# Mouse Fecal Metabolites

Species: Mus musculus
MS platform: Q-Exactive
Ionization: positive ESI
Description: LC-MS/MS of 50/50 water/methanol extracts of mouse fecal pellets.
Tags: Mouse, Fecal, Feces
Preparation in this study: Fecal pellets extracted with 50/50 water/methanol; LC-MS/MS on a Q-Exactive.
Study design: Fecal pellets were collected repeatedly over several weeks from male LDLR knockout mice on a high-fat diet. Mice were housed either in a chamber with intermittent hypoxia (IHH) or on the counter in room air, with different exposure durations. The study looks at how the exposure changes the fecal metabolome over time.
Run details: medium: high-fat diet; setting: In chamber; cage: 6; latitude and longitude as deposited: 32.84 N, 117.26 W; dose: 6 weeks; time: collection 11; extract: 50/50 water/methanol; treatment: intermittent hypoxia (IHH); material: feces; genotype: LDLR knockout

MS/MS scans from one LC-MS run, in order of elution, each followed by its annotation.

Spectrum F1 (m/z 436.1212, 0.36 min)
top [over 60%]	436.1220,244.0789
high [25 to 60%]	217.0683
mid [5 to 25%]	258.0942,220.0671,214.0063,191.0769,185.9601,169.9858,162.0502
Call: No annotation.

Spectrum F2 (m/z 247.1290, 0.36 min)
top [over 60%]	86.0965 [C5H12N+ (C5H7NO5 lost)],72.0810 [C4H10N+ (C6H9NO5 lost)]
high [25 to 60%]	148.0606 [C5H10NO4+ (C5H9NO lost)]
mid [5 to 25%]	247.1283 [C10H19N2O5+ precursor],189.0245,147.0766 [C5H11N2O3+ (C5H8O2 lost)],147.0140,130.0501 [C5H8NO3+ (C5H11NO2 lost)],84.0808 [C5H10N+ (C5H9NO5 lost)],74.0603 [C3H8NO+ (C7H11NO4 lost)]
Call: Likely formula C10H18N2O5 ([M+H]+, ion C10H19N2O5+). Class: Carboxylic acids and derivatives. Estimated probability 1.00.
Chance of each structure for C10H18N2O5 [M+H]+: Val-Glu, CC(C)C(N)C(=O)NC(CCC(=O)O)C(=O)O: 17%; something else: 83%

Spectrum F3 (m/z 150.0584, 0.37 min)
top [over 60%]	133.0319 [C5H9O2S+ (NH3 lost)],104.0528 [C4H10NS+ (CH2O2 lost)],56.0499 [C3H6N+ (C2H6O2S lost)]
high [25 to 60%]	128.0194,102.0550 [C4H8NO2+ (CH4S lost)],61.0110 [C2H5S+ (C3H7NO2 lost)]
mid [5 to 25%]	150.0584 [C5H12NO2S+ precursor],100.0243,87.0263 [C4H7S+ (CH5NO2 lost)],74.0602 [C3H8NO+ (C2H4OS lost)]
Call: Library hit: Methionine; C5H11NO2S; [M+H]+; C(CC(N)C(=O)O)SC.
